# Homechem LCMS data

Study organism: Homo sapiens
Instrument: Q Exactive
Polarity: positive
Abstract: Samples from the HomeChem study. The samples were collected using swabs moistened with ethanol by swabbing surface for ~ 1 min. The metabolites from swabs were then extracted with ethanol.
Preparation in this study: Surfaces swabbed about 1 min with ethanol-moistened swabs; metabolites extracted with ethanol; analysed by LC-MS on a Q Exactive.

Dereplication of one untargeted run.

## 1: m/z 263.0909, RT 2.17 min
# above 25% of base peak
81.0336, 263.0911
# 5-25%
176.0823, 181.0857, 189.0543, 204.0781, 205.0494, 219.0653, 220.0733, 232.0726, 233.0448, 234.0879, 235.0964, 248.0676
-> Ion formula C14H15O5+; adduct and structure open. Confidence 0.99.
Annotated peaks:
m/z 263.0911 C14H15O5+ (precursor)
m/z 248.0676 C13H12O5+•
m/z 235.0964 C13H15O4+
m/z 234.0879 C13H14O4+•
m/z 233.0448 C12H9O5+
m/z 232.0726 C13H12O4+•
m/z 220.0733 C12H12O4+•
m/z 219.0653 C12H11O4+
m/z 205.0494 C11H9O4+
m/z 204.0781 C12H12O3+•
m/z 189.0543 C11H9O3+
m/z 181.0857 C10H13O3+
m/z 176.0823 C11H12O2+•
m/z 81.0336 C5H5O+

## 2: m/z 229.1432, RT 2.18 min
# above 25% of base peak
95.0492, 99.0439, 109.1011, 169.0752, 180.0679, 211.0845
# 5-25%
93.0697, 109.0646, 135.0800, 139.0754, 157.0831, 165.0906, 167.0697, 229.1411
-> Ion C12H21O4+, likely [M+H]+ of C12H20O4; structure open. Confidence 0.90.
Annotated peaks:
m/z 229.1411 C12H21O4+ (precursor)
m/z 167.0697 C9H11O3+
m/z 165.0906 C10H13O2+
m/z 139.0754 C8H11O2+
m/z 135.0800 C9H11O+
m/z 109.1011 C8H13+
m/z 109.0646 C7H9O+
m/z 99.0439 C5H7O2+
m/z 95.0492 C6H7O+
m/z 93.0697 C7H9+

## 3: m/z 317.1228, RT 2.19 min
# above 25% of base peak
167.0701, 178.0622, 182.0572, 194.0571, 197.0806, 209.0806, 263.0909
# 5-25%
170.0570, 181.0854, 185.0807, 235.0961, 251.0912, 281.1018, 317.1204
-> Ion C14H21O8+, likely [M+H]+ of C14H20O8; structure open. Confidence 0.97.
Annotated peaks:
m/z 317.1204 C14H21O8+ (precursor)
m/z 281.1018 C14H17O6+
m/z 263.0909 C14H15O5+
m/z 251.0912 C13H15O5+
m/z 235.0961 C13H15O4+
m/z 209.0806 C11H13O4+
m/z 197.0806 C10H13O4+
m/z 194.0571 C10H10O4+•
m/z 185.0807 C9H13O4+
m/z 182.0572 C9H10O4+•
m/z 181.0854 C10H13O3+
m/z 178.0622 C10H10O3+•
m/z 170.0570 C8H10O4+•
m/z 167.0701 C9H11O3+

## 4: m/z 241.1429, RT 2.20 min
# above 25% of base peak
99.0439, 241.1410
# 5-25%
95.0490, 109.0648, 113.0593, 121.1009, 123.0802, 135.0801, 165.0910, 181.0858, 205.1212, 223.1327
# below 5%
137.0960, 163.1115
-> Unassigned.

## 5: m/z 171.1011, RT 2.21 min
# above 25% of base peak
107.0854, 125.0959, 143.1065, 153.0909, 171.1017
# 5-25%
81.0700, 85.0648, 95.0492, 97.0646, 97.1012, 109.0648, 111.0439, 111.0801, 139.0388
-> Ion formula C9H15O3+; adduct and structure open. Confidence 1.00.
Annotated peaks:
m/z 171.1017 C9H15O3+ (precursor)
m/z 153.0909 C9H13O2+
m/z 143.1065 C8H15O2+
m/z 125.0959 C8H13O+
m/z 111.0801 C7H11O+
m/z 111.0439 C6H7O2+
m/z 109.0648 C7H9O+
m/z 107.0854 C8H11+
m/z 97.1012 C7H13+
m/z 97.0646 C6H9O+
m/z 95.0492 C6H7O+
m/z 85.0648 C5H9O+
m/z 81.0700 C6H9+

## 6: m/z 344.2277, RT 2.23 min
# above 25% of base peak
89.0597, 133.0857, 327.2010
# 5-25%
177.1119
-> C14H30O8, seen as [M+NH4]+; assigned to heptaethylene glycol, OCCOCCOCCOCCOCCOCCOCCO. Likely class: Organooxygen compounds. Confidence 0.96.
Chance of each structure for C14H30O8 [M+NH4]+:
heptaethylene glycol, OCCOCCOCCOCCOCCOCCOCCO (0.96)
something else (0.04)
Annotated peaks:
m/z 327.2010 C14H31O8+
m/z 177.1119 C8H17O4+ from *CCOCCOCCOCCO
m/z 133.0857 C6H13O3+ from *CCOCCOCCO
m/z 89.0597 C4H9O2+ from *CCOCCO

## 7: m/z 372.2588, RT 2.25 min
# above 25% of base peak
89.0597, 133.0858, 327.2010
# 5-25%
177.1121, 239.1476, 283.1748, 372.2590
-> Ion C16H38NO8+, likely [M+NH4]+ of C16H34O8; structure open. Likely class: Organooxygen compounds. Confidence 0.95.
Chance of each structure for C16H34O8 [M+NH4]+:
CCOCCOCCOCCOCCOCCOCCOCCO (0.20)
something else (0.80)
Annotated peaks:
m/z 372.2590 C16H38NO8+ (precursor)
m/z 327.2010 C14H31O8+
m/z 283.1748 C12H27O7+
m/z 239.1476 C10H23O6+
m/z 177.1121 C8H17O4+
m/z 133.0858 C6H13O3+
m/z 89.0597 C4H9O2+

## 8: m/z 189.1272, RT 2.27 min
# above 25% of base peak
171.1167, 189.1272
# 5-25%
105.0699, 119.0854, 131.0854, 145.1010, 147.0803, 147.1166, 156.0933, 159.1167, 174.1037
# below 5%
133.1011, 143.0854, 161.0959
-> Ion formula C13H17O+; adduct and structure open. Confidence 1.00.
Annotated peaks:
m/z 189.1272 C13H17O+ (precursor)
m/z 174.1037 C12H14O+•
m/z 171.1167 C13H15+
m/z 161.0959 C11H13O+
m/z 159.1167 C12H15+
m/z 156.0933 C12H12+•
m/z 147.1166 C11H15+
m/z 147.0803 C10H11O+
m/z 145.1010 C11H13+
m/z 143.0854 C11H11+
m/z 133.1011 C10H13+
m/z 131.0854 C10H11+
m/z 119.0854 C9H11+
m/z 105.0699 C8H9+
